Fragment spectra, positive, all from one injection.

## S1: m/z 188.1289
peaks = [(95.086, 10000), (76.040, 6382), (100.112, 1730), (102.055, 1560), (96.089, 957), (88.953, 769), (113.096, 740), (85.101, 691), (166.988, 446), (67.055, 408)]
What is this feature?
Likely formula C9H17NO3 ([M+H]+, ion C9H18NO3+). Class: Carboxylic acids and derivatives. Retention 2.7 min.
Peaks: 67.055 C5H7+ | 76.040 C2H6NO2+ | 85.101 C6H13+ | 95.086 C7H11+ | 100.112 C6H14N+ | 102.055 C4H8NO2+ | 113.096 C7H13O+

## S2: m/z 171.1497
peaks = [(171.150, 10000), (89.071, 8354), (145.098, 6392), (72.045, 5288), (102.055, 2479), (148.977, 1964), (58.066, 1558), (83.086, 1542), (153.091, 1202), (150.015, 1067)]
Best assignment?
Likely formula C9H18N2O ([M+H]+, ion C9H19N2O+). Retention 2.7 min.
Structure candidates for C9H18N2O [M+H]+, most likely first: 3-Cyclohexyl-1,1-dimethylurea, CN(C)C(=O)NC1CCCCC1 (0.10) | none of these (0.90)
Peaks: 58.066 C3H8N+ | 72.045 C3H6NO+ | 83.086 C6H11+ | 89.071 C3H9N2O+ | 171.150 C9H19N2O+ precursor

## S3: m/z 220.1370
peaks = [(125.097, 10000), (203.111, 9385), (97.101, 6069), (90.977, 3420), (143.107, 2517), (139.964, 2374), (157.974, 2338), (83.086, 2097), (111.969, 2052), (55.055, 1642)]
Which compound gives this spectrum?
Composition C10H22NO2S+; not identified further. Retention 2.7 min.
Peaks: 55.055 C4H7+ | 83.086 C6H11+ | 97.101 C7H13+ | 125.097 C8H13O+ | 143.107 C8H15O2+ | 203.111 C10H19O2S+

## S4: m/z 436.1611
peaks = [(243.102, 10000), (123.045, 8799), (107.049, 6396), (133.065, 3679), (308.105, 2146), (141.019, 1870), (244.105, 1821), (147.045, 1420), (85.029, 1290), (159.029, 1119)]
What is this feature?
Likely formula C21H22O9 ([M+NH4]+, ion C21H26NO9+). Class: Isoflavonoids. Retention 2.8 min.
Structure candidates for C21H22O9 [M+NH4]+, most likely first: Equol 7-O-glucuronide, O=C(O)C1OC(Oc2ccc3c(c2)OCC(c2ccc(O)cc2)C3)C(O)C(O)C1O (0.27) | Equol 4'-O-glucuronide, O=C(O)C1OC(Oc2ccc(C3COc4cc(O)ccc4C3)cc2)C(O)C(O)C1O (0.09) | none of these (0.64)
Peaks: 85.029 C4H5O2+ | 107.049 C7H7O+ | 123.045 C7H7O2+ | 133.065 C9H9O+ | 141.019 C6H5O4+ | 147.045 C9H7O2+ | 159.029 C6H7O5+ | 243.102 C15H15O3+ | 308.105 C19H16O4+•

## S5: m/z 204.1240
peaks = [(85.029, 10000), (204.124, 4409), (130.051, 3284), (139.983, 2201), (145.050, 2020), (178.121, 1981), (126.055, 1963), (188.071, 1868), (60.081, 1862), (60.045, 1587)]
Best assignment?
Composition C9H18NO4+; not identified further. Retention 2.8 min.
Peaks: 60.045 C2H6NO+ | 60.081 C3H10N+ | 85.029 C4H5O2+ | 126.055 C6H8NO2+ | 130.051 C5H8NO3+ | 145.050 C6H9O4+ | 204.124 C9H18NO4+ precursor

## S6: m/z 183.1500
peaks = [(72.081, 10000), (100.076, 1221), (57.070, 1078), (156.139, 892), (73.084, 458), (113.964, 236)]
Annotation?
Composition C10H19N2O+; not identified further. Retention 2.8 min.
Peaks: 57.070 C4H9+ | 72.081 C4H10N+ | 100.076 C5H10NO+ | 156.139 C9H18NO+

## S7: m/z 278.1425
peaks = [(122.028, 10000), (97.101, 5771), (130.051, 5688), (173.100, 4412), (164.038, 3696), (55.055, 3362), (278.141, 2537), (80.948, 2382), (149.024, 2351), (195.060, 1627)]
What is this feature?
Likely formula C12H23NO4S ([M+H]+, ion C12H24NO4S+). Class: Carboxylic acids and derivatives. Retention 2.8 min.
Peaks: 55.055 C4H7+ | 97.101 C7H13+ | 122.028 C3H8NO2S+ | 130.051 C5H8NO3+ | 164.038 C5H10NO3S+ | 173.100 C9H17OS+ | 278.141 C12H24NO4S+ precursor

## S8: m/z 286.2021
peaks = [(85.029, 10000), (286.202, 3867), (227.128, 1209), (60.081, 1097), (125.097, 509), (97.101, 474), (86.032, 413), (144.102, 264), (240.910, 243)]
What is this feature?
Composition C15H28NO4+; not identified further. Class: Fatty Acyls. Retention 2.9 min.
Peaks: 60.081 C3H10N+ | 85.029 C4H5O2+ | 97.101 C7H13+ | 125.097 C8H13O+ | 227.128 C12H19O4+ | 286.202 C15H28NO4+ precursor

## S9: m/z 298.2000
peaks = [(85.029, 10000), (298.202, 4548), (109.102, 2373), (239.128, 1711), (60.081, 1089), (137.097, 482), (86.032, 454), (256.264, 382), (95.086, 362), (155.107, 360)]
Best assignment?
Composition C16H28NO4+; not identified further. Class: Fatty Acyls. Retention 3.0 min.
Peaks: 60.081 C3H10N+ | 85.029 C4H5O2+ | 109.102 C8H13+ | 137.097 C9H13O+ | 239.128 C13H19O4+ | 298.202 C16H28NO4+ precursor

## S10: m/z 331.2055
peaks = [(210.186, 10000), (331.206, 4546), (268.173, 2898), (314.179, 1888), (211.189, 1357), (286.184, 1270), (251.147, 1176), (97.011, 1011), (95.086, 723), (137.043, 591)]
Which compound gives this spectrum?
Composition C16H31N2O3S+; not identified further. Class: Carboxylic acids and derivatives. Retention 3.1 min.
Peaks: 95.086 C7H11+ | 97.011 C5H5S+ | 137.043 C8H9S+ | 210.186 C13H24NO+ | 251.147 C15H23OS+ | 268.173 C15H26NOS+ | 286.184 C15H28NO2S+ | 314.179 C16H28NO3S+ | 331.206 C16H31N2O3S+ precursor

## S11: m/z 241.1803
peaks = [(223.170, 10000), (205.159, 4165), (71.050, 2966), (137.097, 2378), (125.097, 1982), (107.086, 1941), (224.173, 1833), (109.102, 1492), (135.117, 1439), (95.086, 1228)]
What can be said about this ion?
Composition C14H25O3+; not identified further. Retention 3.2 min.
Peaks: 71.050 C4H7O+ | 95.086 C7H11+ | 107.086 C8H11+ | 109.102 C8H13+ | 125.097 C8H13O+ | 135.117 C10H15+ | 137.097 C9H13O+ | 205.159 C14H21O+ | 223.170 C14H23O2+

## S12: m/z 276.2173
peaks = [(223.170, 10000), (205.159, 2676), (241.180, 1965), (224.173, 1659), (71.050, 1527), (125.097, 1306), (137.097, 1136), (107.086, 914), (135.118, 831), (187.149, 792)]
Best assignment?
Likely formula C14H26O4 ([M+NH4]+, ion C14H30NO4+). Retention 3.2 min.
Peaks: 71.050 C4H7O+ | 107.086 C8H11+ | 125.097 C8H13O+ | 135.118 C10H15+ | 137.097 C9H13O+ | 187.149 C14H19+ | 205.159 C14H21O+ | 223.170 C14H23O2+ | 241.180 C14H25O3+

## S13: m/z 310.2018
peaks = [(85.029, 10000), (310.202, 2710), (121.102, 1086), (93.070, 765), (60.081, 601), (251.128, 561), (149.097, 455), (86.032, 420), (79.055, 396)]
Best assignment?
Lipid: CAR 10:3 (C17H27NO4, [M+H]+). Retention 3.2 min.
Peaks: 60.081 C3H10N+ | 85.029 C4H5O2+ | 93.070 C7H9+ | 121.102 C9H13+ | 149.097 C10H13O+ | 251.128 C14H19O4+ | 310.202 C17H28NO4+ precursor

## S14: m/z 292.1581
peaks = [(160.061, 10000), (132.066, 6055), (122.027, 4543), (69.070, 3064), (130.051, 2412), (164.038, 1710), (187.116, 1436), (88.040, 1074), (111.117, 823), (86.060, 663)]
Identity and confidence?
Level 4: C13H25NO4S | [M+H]+. Retention 3.3 min.
Peaks: 69.070 C5H9+ | 86.060 C4H8NO+ | 88.040 C3H6NO2+ | 111.117 C8H15+ | 122.027 C3H8NO2S+ | 130.051 C5H8NO3+ | 132.066 C5H10NO3+ | 160.061 C6H10NO4+ | 164.038 C5H10NO3S+ | 187.116 C10H19OS+

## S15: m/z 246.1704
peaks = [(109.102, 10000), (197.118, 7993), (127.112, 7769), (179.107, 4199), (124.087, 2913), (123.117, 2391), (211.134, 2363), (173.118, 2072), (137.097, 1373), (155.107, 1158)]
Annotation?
Likely formula C12H20O4 ([M+NH4]+, ion C12H24NO4+). Class: Keto acids and derivatives. Retention 3.3 min.
Peaks: 109.102 C8H13+ | 123.117 C9H15+ | 127.112 C8H15O+ | 137.097 C9H13O+ | 155.107 C9H15O2+ | 173.118 C9H17O3+ | 179.107 C11H15O2+ | 197.118 C11H17O3+ | 211.134 C12H19O3+

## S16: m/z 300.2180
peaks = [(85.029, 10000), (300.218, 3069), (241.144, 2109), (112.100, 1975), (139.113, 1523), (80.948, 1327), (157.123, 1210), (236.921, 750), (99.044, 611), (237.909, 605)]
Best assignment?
Lipid: CAR 9:1 (C16H29NO4, [M+H]+). Retention 3.3 min.
Peaks: 85.029 C4H5O2+ | 99.044 C5H7O2+ | 139.113 C9H15O+ | 157.123 C9H17O2+ | 241.144 C13H21O4+ | 300.218 C16H30NO4+ precursor

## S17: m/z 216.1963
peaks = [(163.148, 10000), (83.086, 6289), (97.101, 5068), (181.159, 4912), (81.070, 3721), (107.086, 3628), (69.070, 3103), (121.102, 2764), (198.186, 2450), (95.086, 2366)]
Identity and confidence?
Composition C12H26NO2+; not identified further. Class: Fatty Acyls. Retention 3.4 min.
Peaks: 69.070 C5H9+ | 81.070 C6H9+ | 83.086 C6H11+ | 95.086 C7H11+ | 97.101 C7H13+ | 107.086 C8H11+ | 121.102 C9H13+ | 163.148 C12H19+ | 181.159 C12H21O+ | 198.186 C12H24NO+

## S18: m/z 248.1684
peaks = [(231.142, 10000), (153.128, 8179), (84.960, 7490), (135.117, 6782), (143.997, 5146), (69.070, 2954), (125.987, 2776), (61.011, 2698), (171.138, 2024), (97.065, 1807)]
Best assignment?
Composition C12H26NO2S+; not identified further. Retention 3.5 min.
Peaks: 61.011 C2H5S+ | 69.070 C5H9+ | 97.065 C6H9O+ | 135.117 C10H15+ | 153.128 C10H17O+ | 171.138 C10H19O2+ | 231.142 C12H23O2S+

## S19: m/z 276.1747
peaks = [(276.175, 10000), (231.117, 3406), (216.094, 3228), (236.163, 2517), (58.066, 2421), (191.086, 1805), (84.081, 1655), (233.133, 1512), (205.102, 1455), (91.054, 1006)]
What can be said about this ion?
Likely formula C20H21N ([M+H]+, ion C20H22N+). Class: Dibenzocycloheptenes. Retention 3.6 min.
Structure candidates for C20H21N [M+H]+, most likely first: cyclobenzaprine, CN(C)CCC=C1c2ccccc2C=Cc2ccccc21 (0.46) | CN(C)CCC=C1C=c2ccccc2=Cc2ccccc21 (0.06) | none of these (0.48)
Peaks: 58.066 C3H8N+ | 84.081 C5H10N+ | 91.054 C7H7+ | 191.086 C15H11+ | 205.102 C16H13+ | 216.094 C17H12+• | 231.117 C18H15+ | 233.133 C18H17+ | 276.175 C20H22N+ precursor

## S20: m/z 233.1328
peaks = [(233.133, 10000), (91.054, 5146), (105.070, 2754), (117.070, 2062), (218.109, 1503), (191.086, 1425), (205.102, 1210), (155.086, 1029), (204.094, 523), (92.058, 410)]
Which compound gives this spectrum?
Composition C18H17+; not identified further. Retention 3.7 min.
Peaks: 91.054 C7H7+ | 105.070 C8H9+ | 117.070 C9H9+ | 155.086 C12H11+ | 191.086 C15H11+ | 204.094 C16H12+• | 205.102 C16H13+ | 218.109 C17H14+• | 233.133 C18H17+ precursor

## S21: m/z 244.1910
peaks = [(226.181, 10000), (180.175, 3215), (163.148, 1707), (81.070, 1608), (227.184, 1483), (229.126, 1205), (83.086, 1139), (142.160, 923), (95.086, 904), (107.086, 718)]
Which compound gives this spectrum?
Likely formula C13H25NO3 ([M+H]+, ion C13H26NO3+). Class: Fatty Acyls. Retention 3.7 min.
Structure candidates for C13H25NO3 [M+H]+, most likely first: 13-amino-13-oxotridecanoic acid, NC(=O)CCCCCCCCCCCC(=O)O (in silico) (0.21) | none of these (0.79)
Peaks: 81.070 C6H9+ | 83.086 C6H11+ | 95.086 C7H11+ | 107.086 C8H11+ | 142.160 C9H20N+ | 163.148 C12H19+ | 180.175 C12H22N+ | 226.181 C13H24NO2+

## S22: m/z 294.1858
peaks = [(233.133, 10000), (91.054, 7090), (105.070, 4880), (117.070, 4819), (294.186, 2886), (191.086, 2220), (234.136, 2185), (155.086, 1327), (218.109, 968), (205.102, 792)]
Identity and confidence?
Composition C20H24NO+; not identified further. Class: Dibenzocycloheptenes. Retention 3.8 min.
Peaks: 91.054 C7H7+ | 105.070 C8H9+ | 117.070 C9H9+ | 155.086 C12H11+ | 191.086 C15H11+ | 205.102 C16H13+ | 233.133 C18H17+ | 294.186 C20H24NO+ precursor

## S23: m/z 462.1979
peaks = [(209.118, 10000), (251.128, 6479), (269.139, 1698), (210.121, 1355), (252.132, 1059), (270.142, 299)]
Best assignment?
Likely formula C20H28O11 ([M+NH4]+, ion C20H32NO11+). Retention 3.8 min.
Peaks: 209.118 C12H17O3+ | 251.128 C14H19O4+ | 269.139 C14H21O5+

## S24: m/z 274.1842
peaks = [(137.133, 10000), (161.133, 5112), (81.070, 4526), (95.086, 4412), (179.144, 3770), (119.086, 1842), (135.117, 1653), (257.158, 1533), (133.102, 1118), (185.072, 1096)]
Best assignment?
Composition C14H28NO2S+; not identified further. Retention 3.8 min.
Peaks: 81.070 C6H9+ | 95.086 C7H11+ | 119.086 C9H11+ | 133.102 C10H13+ | 135.117 C10H15+ | 137.133 C10H17+ | 161.133 C12H17+ | 179.144 C12H19O+ | 257.158 C14H25O2S+

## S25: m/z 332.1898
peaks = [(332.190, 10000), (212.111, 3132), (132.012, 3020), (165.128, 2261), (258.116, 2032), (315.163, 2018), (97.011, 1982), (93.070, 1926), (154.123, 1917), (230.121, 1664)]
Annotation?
Likely formula C16H29NO4S ([M+H]+, ion C16H30NO4S+). Retention 3.9 min.
Structure candidates for C16H29NO4S [M+H]+, most likely first: CCCCOC(=O)CCCCCCCC1NC(C(=O)O)CS1 (in silico) (0.15) | none of these (0.85)
Peaks: 93.070 C7H9+ | 97.011 C5H5S+ | 132.012 C4H6NO2S+ | 154.123 C9H16NO+ | 165.128 C11H17O+ | 212.111 C11H18NOS+ | 230.121 C11H20NO2S+ | 258.116 C12H20NO3S+ | 315.163 C16H27O4S+ | 332.190 C16H30NO4S+ precursor

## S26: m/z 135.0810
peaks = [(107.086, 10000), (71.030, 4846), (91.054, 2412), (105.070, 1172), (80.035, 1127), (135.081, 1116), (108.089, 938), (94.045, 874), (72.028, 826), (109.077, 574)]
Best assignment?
Likely formula C9H10O ([M+H]+, ion C9H11O+). Class: Benzene and substituted derivatives. Retention 4.0 min.
Structure candidates for C9H10O [M+H]+, most likely first: 2,4-Dimethylbenzaldehyde, Cc1ccc(C=O)c(C)c1 (0.22) | 3,4-Dimethylbenzaldehyde, Cc1ccc(C=O)cc1C (0.09) | 3,5-Dimethylbenzaldehyde, Cc1cc(C)cc(C=O)c1 (0.05) | 2,3-Dimethylbenzaldehyde, Cc1cccc(C=O)c1C (0.04) | none of these (0.60)
Peaks: 91.054 C7H7+ | 105.070 C8H9+ | 107.086 C8H11+ | 135.081 C9H11O+ precursor

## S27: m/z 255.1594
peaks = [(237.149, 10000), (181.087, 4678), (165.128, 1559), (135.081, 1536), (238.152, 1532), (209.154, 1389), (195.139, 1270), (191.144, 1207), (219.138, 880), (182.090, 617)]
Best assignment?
Likely formula C14H22O4 ([M+H]+, ion C14H23O4+). Retention 4.0 min.
Peaks: 135.081 C9H11O+ | 165.128 C11H17O+ | 181.087 C10H13O3+ | 191.144 C13H19O+ | 195.139 C12H19O2+ | 209.154 C13H21O2+ | 219.138 C14H19O2+ | 237.149 C14H21O3+

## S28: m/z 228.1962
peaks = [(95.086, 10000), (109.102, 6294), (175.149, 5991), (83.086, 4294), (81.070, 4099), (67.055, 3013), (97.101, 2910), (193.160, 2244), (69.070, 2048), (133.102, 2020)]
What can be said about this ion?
Composition C13H26NO2+; not identified further. Class: Fatty Acyls. Retention 4.1 min.
Peaks: 67.055 C5H7+ | 69.070 C5H9+ | 81.070 C6H9+ | 83.086 C6H11+ | 95.086 C7H11+ | 97.101 C7H13+ | 109.102 C8H13+ | 133.102 C10H13+ | 175.149 C13H19+ | 193.160 C13H21O+

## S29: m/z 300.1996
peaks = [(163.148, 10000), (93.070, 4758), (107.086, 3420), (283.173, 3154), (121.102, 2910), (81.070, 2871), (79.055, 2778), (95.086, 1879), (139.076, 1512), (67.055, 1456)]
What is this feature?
Composition C16H30NO2S+; not identified further. Retention 4.1 min.
Peaks: 67.055 C5H7+ | 79.055 C6H7+ | 81.070 C6H9+ | 93.070 C7H9+ | 95.086 C7H11+ | 107.086 C8H11+ | 121.102 C9H13+ | 139.076 C8H11O2+ | 163.148 C12H19+ | 283.173 C16H27O2S+

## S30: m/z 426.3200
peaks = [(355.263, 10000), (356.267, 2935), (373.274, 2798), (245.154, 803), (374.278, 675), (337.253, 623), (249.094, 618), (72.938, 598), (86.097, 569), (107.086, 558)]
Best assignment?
Composition C24H44NO5+; not identified further. Class: Steroids and steroid derivatives. Retention 4.3 min.
Peaks: 107.086 C8H11+ | 337.253 C24H33O+ | 355.263 C24H35O2+ | 373.274 C24H37O3+

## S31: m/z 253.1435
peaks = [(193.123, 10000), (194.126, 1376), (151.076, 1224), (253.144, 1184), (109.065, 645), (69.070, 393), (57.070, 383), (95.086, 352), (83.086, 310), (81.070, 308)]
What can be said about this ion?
Likely formula C14H20O4 ([M+H]+, ion C14H21O4+). Retention 4.3 min.
Peaks: 109.065 C7H9O+ | 151.076 C9H11O2+ | 193.123 C12H17O2+ | 253.144 C14H21O4+ precursor

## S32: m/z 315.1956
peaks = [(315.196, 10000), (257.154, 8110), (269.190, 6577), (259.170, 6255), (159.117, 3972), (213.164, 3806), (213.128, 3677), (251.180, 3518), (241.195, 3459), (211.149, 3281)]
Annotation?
Composition C20H27O3+; not identified further. Retention 4.3 min.
Peaks: 159.117 C12H15+ | 211.149 C16H19+ | 213.128 C15H17O+ | 213.164 C16H21+ | 241.195 C18H25+ | 251.180 C19H23+ | 257.154 C17H21O2+ | 259.170 C17H23O2+ | 269.190 C19H25O+ | 315.196 C20H27O3+ precursor

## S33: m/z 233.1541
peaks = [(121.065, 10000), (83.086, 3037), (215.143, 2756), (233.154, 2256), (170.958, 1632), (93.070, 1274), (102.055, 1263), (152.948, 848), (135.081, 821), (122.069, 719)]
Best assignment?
Composition C15H21O2+; not identified further. Retention 4.4 min.
Peaks: 83.086 C6H11+ | 93.070 C7H9+ | 121.065 C8H9O+ | 135.081 C9H11O+ | 215.143 C15H19O+ | 233.154 C15H21O2+ precursor

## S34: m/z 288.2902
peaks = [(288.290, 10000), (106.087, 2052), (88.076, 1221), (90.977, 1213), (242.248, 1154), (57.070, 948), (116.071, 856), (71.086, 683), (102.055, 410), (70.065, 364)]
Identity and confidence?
Composition C17H38NO2+; not identified further. Retention 4.4 min.
Peaks: 57.070 C4H9+ | 71.086 C5H11+ | 242.248 C15H32NO+ | 288.290 C17H38NO2+ precursor

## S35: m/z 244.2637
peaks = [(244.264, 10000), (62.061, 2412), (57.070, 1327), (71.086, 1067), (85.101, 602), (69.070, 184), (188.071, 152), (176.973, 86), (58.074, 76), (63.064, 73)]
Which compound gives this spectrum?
Likely formula C15H33NO ([M+H]+, ion C15H34NO+). Retention 4.5 min.
Structure candidates for C15H33NO [M+H]+, most likely first: 2-(tridecan-2-ylamino)ethanol, CCCCCCCCCCCC(C)NCCO (0.16) | none of these (0.84)
Peaks: 57.070 C4H9+ | 62.061 C2H8NO+ | 69.070 C5H9+ | 71.086 C5H11+ | 85.101 C6H13+ | 244.264 C15H34NO+ precursor

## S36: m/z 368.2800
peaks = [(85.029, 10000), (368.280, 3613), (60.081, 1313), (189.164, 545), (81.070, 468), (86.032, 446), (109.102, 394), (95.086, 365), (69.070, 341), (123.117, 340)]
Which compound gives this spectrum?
[M+H]+ of CAR 14:2, C21H37NO4 (rule-based lipid annotation). The chain is known only by its carbons and double bonds. Retention 4.5 min.
Peaks: 60.081 C3H10N+ | 81.070 C6H9+ | 85.029 C4H5O2+ | 189.164 C14H21+ | 368.280 C21H38NO4+ precursor

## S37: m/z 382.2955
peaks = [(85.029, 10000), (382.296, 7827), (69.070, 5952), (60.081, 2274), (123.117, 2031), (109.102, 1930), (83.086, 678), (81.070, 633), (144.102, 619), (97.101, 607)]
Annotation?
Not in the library, but it fragments like CAR 18:2 offset by -42.0470 = -C3H6. Formula C22H39NO4, [M+H]+. Reads as C3H6 fewer (shorter chain). Treat the relationship as a lead only. Retention 4.6 min.
Peaks: 60.081 C3H10N+ | 69.070 C5H9+ | 81.070 C6H9+ | 83.086 C6H11+ | 85.029 C4H5O2+ | 97.101 C7H13+ | 109.102 C8H13+ | 123.117 C9H15+ | 144.102 C7H14NO2+ | 382.296 C22H40NO4+ precursor

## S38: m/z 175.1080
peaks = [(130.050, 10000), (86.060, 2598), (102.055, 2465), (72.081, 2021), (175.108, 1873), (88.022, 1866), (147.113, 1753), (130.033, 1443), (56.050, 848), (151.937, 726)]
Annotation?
Composition C7H15N2O3+; not identified further. Class: Carboxylic acids and derivatives. Retention 4.7 min.
Peaks: 56.050 C3H6N+ | 72.081 C4H10N+ | 86.060 C4H8NO+ | 102.055 C4H8NO2+ | 130.050 C5H8NO3+ | 147.113 C6H15N2O2+ | 175.108 C7H15N2O3+ precursor

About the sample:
Source: Mus musculus
Instrument: Q Exactive
Preparation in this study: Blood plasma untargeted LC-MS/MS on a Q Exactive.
Time: 10 weeks
Material: blood plasma
Title: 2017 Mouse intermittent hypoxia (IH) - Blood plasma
Keywords: intermittent hypoxia, Blood plasma
Repository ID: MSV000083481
